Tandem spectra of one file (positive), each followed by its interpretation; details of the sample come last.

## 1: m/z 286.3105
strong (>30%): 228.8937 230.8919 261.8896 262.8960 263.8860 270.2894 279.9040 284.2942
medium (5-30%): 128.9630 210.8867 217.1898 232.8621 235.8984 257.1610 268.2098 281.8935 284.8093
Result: No annotation. It comes off at 11.8 min.

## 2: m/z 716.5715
strong (>30%): 264.2681 [C18H34N+] 536.5074 [C34H66NO3+] 698.5603 [C40H76NO8+ loss of H2O]
medium (5-30%): 87.0437 142.9399 184.0741 252.2714 253.2689 265.2742 266.2745 272.2598 [C16H34NO2+] 282.2788 [C18H36NO+] 285.2429 506.4979 507.4989 518.4951 537.5054 699.5579 700.5699
weak (<5%): 81.0700 160.9516 247.2387 305.8804 337.2781 519.4911 538.5163 551.4949 713.4593
Result: [M+H]+ of C40H77NO9. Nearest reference: HexCer 34:1;O3; the fit is partial. Sum composition; the individual chains are not resolved. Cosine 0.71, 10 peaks. It comes off at 12.1 min.

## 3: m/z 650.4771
strong (>30%): 509.4575 [C32H61O4+] 510.4619 650.4806 [C34H69NO8P+ (precursor)]
medium (5-30%): 254.9574 268.2691 285.2416 [C17H33O3+] 647.4264
weak (<5%): 81.0693 [C6H9+] 151.1485 162.9028 211.2069 [C14H27O+] 226.8621 254.2451 256.9546 269.2686 369.3544 510.4131 511.4588 528.2339 566.2681 632.6381 648.3924
Result: phosphatidylethanolamine; PE 29:0; C34H68NO8P; [M+H]+. It comes off at 12.1 min.

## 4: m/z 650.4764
strong (>30%): 509.4567 [C32H61O4+] 510.4608
medium (5-30%): 211.2061 [C14H27O+] 647.4356 650.4742 [C34H69NO8P+ (precursor)]
weak (<5%): 175.1318 511.4592 648.4450
Result: Lipid: PE 29:0 (C34H68NO8P, [M+H]+). It comes off at 12.1 min.

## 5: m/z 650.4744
strong (>30%): 509.4567 [C32H61O4+] 510.4598
medium (5-30%): 647.4311 650.4744 [C34H69NO8P+ (precursor)]
weak (<5%): 211.2039 254.9583 511.4617
Result: Lipid: PE 29:0 (C34H68NO8P, [M+H]+). It comes off at 12.1 min.

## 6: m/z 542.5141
strong (>30%): 524.5057 [C33H66NO3+ loss of H2O] 542.5145 [C33H68NO4+ (precursor)]
medium (5-30%): 109.1004 [C8H13+] 252.2653 254.2461 [C16H32NO+] 270.2773 [C17H36NO+] 288.2926 506.4951 [C33H64NO2+ loss of 2 H2O] 525.5111
weak (<5%): 95.0856 [C7H11+] 156.1738 [C10H22N+] 173.0840 175.1351 205.2015 237.2177 267.2474 271.2828 294.2725 300.8147 312.2877 [C19H38NO2+] 474.9368 479.4289 488.4844 [C33H62NO+ loss of 3 H2O] 501.2986 507.4843 526.5318 535.8822 539.4186
Result: Likely formula C33H67NO4 ([M+H]+, ion C33H68NO4+). Confidence 0.94. It comes off at 12.4 min.

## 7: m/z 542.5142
strong (>30%): 524.5042 [C33H66NO3+ loss of H2O] 542.5137 [C33H68NO4+ (precursor)]
medium (5-30%): 252.2689 [C17H34N+] 270.2796 [C17H36NO+] 506.4910 [C33H64NO2+ loss of 2 H2O] 525.5070
weak (<5%): 95.0870 238.2514 240.2682 [C16H34N+] 253.2735 254.2510 256.2646 [C16H34NO+] 266.2837 271.2830 284.2948 288.2893 [C17H38NO2+] 312.2879 [C19H38NO2+] 488.4825 507.4985 526.5086
Result: Likely formula C33H67NO4 ([M+H]+, ion C33H68NO4+). Confidence 0.99. It comes off at 12.5 min.

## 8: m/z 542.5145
strong (>30%): 524.5046 [C33H66NO3+ loss of H2O] 542.5154 [C33H68NO4+ (precursor)]
medium (5-30%): 252.2683 [C17H34N+] 270.2803 [C17H36NO+] 506.4938 [C33H64NO2+ loss of 2 H2O] 525.5059
weak (<5%): 240.2699 [C16H34N+] 253.2730 254.2455 256.2632 [C16H34NO+] 271.2811 272.2570 284.2964 [C18H38NO+] 288.2900 [C17H38NO2+] 488.4811 507.4959 526.5087
Result: Likely formula C33H67NO4 ([M+H]+, ion C33H68NO4+). Confidence 0.99. It comes off at 12.5 min.

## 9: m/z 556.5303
strong (>30%): 538.5199 [C34H68NO3+ loss of H2O] 556.5308 [C34H70NO4+ (precursor)]
medium (5-30%): 252.2693 [C17H34N+] 270.2797 [C17H36NO+] 520.5076 [C34H66NO2+ loss of 2 H2O] 536.5049 539.5247
weak (<5%): 95.0864 [C7H11+] 240.2629 254.2422 264.2681 [C18H34N+] 266.2841 [C18H36N+] 268.2615 [C17H34NO+] 271.2807 284.2919 288.2885 [C17H38NO2+] 294.2805 312.2890 [C19H38NO2+] 502.5082 521.5068 537.4988 540.5169 553.3578 553.8538 554.4289 554.5176
Result: Likely formula C34H69NO4 ([M+H]+, ion C34H70NO4+). Confidence 0.96. It comes off at 12.8 min.

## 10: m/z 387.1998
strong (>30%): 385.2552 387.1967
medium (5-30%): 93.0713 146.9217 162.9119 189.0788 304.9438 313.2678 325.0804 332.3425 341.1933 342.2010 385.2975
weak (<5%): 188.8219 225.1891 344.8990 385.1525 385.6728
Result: No annotation. It comes off at 13.6 min.

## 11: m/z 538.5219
strong (>30%): 264.2687 [C18H34N+] 520.5103 [C34H66NO2+ loss of H2O]
medium (5-30%): 252.2687 [C17H34N+] 265.2712 282.2815 521.5107 536.5785
weak (<5%): 253.2704 283.2585 283.2826 502.5062
Result: Lipid: Cer 18:1;O2/16:0 (C34H67NO3, [M+H]+). It comes off at 13.6 min.

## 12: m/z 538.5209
strong (>30%): 264.2686 [C18H34N+] 520.5064 [C34H66NO2+ loss of H2O]
medium (5-30%): 252.2692 [C17H34N+] 265.2698 282.2778 [C18H36NO+] 283.2819 503.4933 521.5112 536.3525 536.4970 536.5731
weak (<5%): 93.0570 111.1174 284.2955 292.2669 334.9674 490.5006 [C33H64NO+ loss of CH4O2] 502.4823 522.5115 535.6703 536.5345
Result: Cer 18:1;O2/16:0, C34H67NO3, [M+H]+; ceramide by its class-specific fragments. It comes off at 13.7 min.

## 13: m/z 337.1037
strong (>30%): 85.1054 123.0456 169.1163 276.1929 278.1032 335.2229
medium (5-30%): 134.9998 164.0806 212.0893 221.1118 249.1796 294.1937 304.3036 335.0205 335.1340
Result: No confident match or formula. It comes off at 13.8 min.

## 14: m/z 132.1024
strong (>30%): 86.0963 [C5H12N+ loss of CH2O2] 132.1018 [C6H14NO2+ (precursor)]
medium (5-30%): 98.0091 100.0283 106.0139 109.0246 112.0193 118.9670 121.9654
weak (<5%): 90.9784
Result: Likely formula C6H13NO2 ([M+H]+, ion C6H14NO2+). Confidence 0.99. It comes off at 14.0 min.
Chance of each structure for C6H13NO2 [M+H]+: Isoleucine, CCC(C)C(N)C(=O)O (18%); Leucine, CC(C)CC(N)C(=O)O (5%); not listed (77%)

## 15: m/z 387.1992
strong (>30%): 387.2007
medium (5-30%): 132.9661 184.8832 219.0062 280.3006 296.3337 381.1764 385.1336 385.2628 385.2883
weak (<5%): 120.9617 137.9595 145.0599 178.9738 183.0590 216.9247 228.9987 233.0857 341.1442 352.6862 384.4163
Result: Unknown. It comes off at 14.4 min.

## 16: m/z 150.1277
strong (>30%): 150.1279 [C10H16N+ (precursor)]
medium (5-30%): 91.0546 [C7H7+ loss of C3H9N] 135.1045 [C9H13N+•]
weak (<5%): 81.0408 90.9037 91.0815 123.0994 134.0592 148.1380
Result: The ion is C10H16N+. Confidence 0.97. It comes off at 14.6 min.

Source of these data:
Sample origin: Mus musculus
Mass spectrometer: maXis
Sample metadata: treatment: poly I:C, Streptococcus; material: cecum
Dataset: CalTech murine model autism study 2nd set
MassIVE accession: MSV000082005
